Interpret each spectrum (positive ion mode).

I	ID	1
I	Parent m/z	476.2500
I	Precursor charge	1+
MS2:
- 265.180	100 [C16H25O3+]
- 247.169	50 [C16H23O2+]
- 201.164	39 [C15H21+]
- 95.085	20 [C7H11+]
- 219.174	16 [C15H23O+]
- 133.101	13 [C10H13+]
- 283.190	13 [C16H27O4+]
- 177.091	12 [C11H13O2+]
- 121.101	11 [C9H13+]
- 229.159	11 [C16H21O+]
Annotation: Ion C22H38NO10+, likely [M+NH4]+ of C22H34O10; structure open. Estimated probability 0.97. Eluted at 4.8 min.

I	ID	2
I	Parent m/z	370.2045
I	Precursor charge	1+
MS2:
- 122.027	100 [C3H8NO2S+]
- 189.164	71 [C14H21+]
- 119.085	58 [C9H11+]
- 105.070	58 [C8H9+]
- 133.101	47 [C10H13+]
- 91.054	40 [C7H7+]
- 81.070	33 [C6H9+]
- 147.117	29 [C11H15+]
- 95.085	27 [C7H11+]
- 114.066	26
Annotation: Ion C19H32NO4S+, likely [M+H]+ of C19H31NO4S; structure open. Estimated probability 0.92. Eluted at 4.9 min.
Candidates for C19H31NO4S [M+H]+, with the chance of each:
  CCCCCCCC=CC=CC=CC(CC(=O)O)SCC(N)C(=O)O (in silico) (0.14)
  something else (0.86)

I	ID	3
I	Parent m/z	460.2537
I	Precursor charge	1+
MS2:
- 249.185	100 [C16H25O2+]
- 95.086	94 [C7H11+]
- 189.164	85 [C14H21+]
- 81.070	77 [C6H9+]
- 137.132	42 [C10H17+]
- 231.174	40 [C16H23O+]
- 67.055	37 [C5H7+]
- 109.101	35 [C8H13+]
- 213.164	34 [C16H21+]
- 87.044	32 [C4H7O2+]
Annotation: Ion C22H38NO9+, likely [M+NH4]+ of C22H34O9; structure open. Estimated probability 0.97. Eluted at 4.9 min.

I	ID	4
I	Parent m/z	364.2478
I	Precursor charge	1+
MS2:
- 364.249	100 [C21H34NO4+ precursor]
- 85.028	84 [C4H5O2+]
- 161.132	26 [C12H17+]
- 60.081	17 [C3H10N+]
- 185.132	14 [C14H17+]
- 119.085	13 [C9H11+]
- 95.086	12 [C7H11+]
- 122.027	7
- 81.070	7 [C6H9+]
- 203.143	6 [C14H19O+]
Annotation: Composition C21H34NO4+; not identified further. Estimated probability 1.00. Eluted at 4.7 min.

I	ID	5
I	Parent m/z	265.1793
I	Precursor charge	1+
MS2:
- 135.117	100 [C10H15+]
- 163.003	96
- 265.180	95 [C16H25O3+ precursor]
- 205.159	88 [C14H21O+ (C2H4O2 lost)]
- 95.086	78 [C7H11+]
- 93.070	77 [C7H9+]
- 130.050	77
- 247.169	72 [C16H23O2+ (H2O lost)]
- 81.070	65 [C6H9+]
- 107.086	54 [C8H11+]
Annotation: Composition C16H25O3+; not identified further. Estimated probability 1.00. Eluted at 4.6 min.

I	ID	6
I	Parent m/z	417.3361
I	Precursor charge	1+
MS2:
- 381.315	100 [C27H41O+ (2 H2O lost)]
- 109.101	51 [C8H13+]
- 399.326	47 [C27H43O2+ (H2O lost)]
- 145.101	29 [C11H13+]
- 81.070	29 [C6H9+]
- 95.086	26 [C7H11+]
- 121.101	23 [C9H13+]
- 85.028	19 [C4H5O2+]
- 133.101	19 [C10H13+]
- 107.085	18 [C8H11+]
Annotation: Composition C27H45O3+; not identified further. Likely class: Steroids and steroid derivatives. Estimated probability 1.00. Eluted at 4.7 min.

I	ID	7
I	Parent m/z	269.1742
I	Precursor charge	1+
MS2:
- 85.028	100 [C4H5O2+]
- 208.133	25
- 167.143	18 [C11H19O+]
- 209.117	13 [C12H17O3+ (C3H8O lost)]
- 185.153	10 [C11H21O2+ (C4H4O2 lost)]
- 87.044	9 [C4H7O2+]
- 69.070	7 [C5H9+]
- 269.176	6 [C15H25O4+ precursor]
- 209.137	6
- 95.085	6 [C7H11+]
Annotation: Composition C15H25O4+; not identified further. Estimated probability 0.99. Eluted at 4.7 min.

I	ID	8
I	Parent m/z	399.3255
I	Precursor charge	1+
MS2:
- 381.316	100 [C27H41O+ (H2O lost)]
- 109.101	44 [C8H13+]
- 399.327	38 [C27H43O2+ precursor]
- 127.112	36 [C8H15O+]
- 81.070	30 [C6H9+]
- 95.086	28 [C7H11+]
- 123.117	28 [C9H15+]
- 145.101	28 [C11H13+]
- 107.086	26 [C8H11+]
- 114.066	26
Annotation: Composition C27H43O2+; not identified further. Estimated probability 1.00. Eluted at 4.6 min.

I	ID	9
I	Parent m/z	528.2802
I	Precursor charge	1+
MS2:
- 151.075	100 [C9H11O2+]
- 317.210	66 [C20H29O3+]
- 353.199	37
- 95.086	18 [C7H11+]
- 191.107	15 [C12H15O2+]
- 61.040	15
- 141.018	8 [C6H5O4+]
- 114.066	8
- 335.222	8 [C20H31O4+]
- 85.029	8 [C4H5O2+]
Annotation: Ion C26H42NO10+, likely [M+NH4]+ of C26H38O10; structure open. Estimated probability 0.96. Eluted at 4.8 min.

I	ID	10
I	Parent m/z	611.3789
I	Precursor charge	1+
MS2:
- 381.315	100 [C27H41O+]
- 363.304	40
- 399.326	34 [C27H43O2+]
- 109.101	32 [C8H13+]
- 127.112	30 [C8H15O+]
- 213.164	17 [C16H21+]
- 295.241	17 [C22H31+]
- 253.194	16 [C19H25+]
- 145.101	16 [C11H13+]
- 382.322	16 [C27H42O+•]
Annotation: Composition C33H55O10+; not identified further. Estimated probability 0.93. Eluted at 4.6 min.

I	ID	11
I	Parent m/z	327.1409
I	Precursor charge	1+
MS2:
- 327.142	100 [C14H24NaO7+ precursor]
- 85.028	92 [C4H5O2+]
- 95.086	24 [C7H11+]
- 130.050	23
- 81.070	12 [C6H9+]
- 119.086	11 [C9H11+]
- 167.143	11 [C11H19O+]
- 109.101	11 [C8H13+]
- 269.173	10
- 183.102	9 [C10H15O3+]
Annotation: Ion C14H24NaO7+, likely [M+Na]+ of C14H24O7; structure open. Estimated probability 0.98. Eluted at 4.8 min.
Candidates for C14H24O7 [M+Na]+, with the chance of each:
  1,3-Dibutyl citrate, CCCCOC(=O)CC(O)(CC(=O)OCCCC)C(=O)O (0.14)
  CC(C)COC(=O)CC(O)(CC(=O)OCC(C)C)C(=O)O (0.04)
  something else (0.82)

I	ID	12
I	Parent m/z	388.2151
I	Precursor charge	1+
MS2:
- 85.028	100 [C4H5O2+]
- 160.060	89 [C6H10NO4+]
- 310.183	53 [C17H28NO2S+ (C2H6O3 lost)]
- 324.199	50 [C18H30NO2S+ (CH2O2 + H2O lost)]
- 114.055	33 [C5H8NO2+]
- 235.151	30 [C15H23S+]
- 95.086	23 [C7H11+]
- 81.070	22 [C6H9+]
- 370.206	21 [C19H32NO4S+ (H2O lost)]
- 142.050	20 [C6H8NO3+]
Annotation: Formula only (level 4): C19H33NO5S, [M+H]+. Eluted at 4.7 min.

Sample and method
Source: Homo sapiens
MS platform: Q Exactive
Preparation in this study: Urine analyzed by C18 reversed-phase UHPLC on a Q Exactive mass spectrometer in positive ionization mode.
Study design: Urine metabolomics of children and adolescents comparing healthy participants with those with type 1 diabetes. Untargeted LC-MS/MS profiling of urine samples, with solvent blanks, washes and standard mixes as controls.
Run details: clinical group: healthy; material: urine; method: C18 RP-UHPLC positive mode, Q Exactive
Project: SEED Grants - - Urine
MassIVE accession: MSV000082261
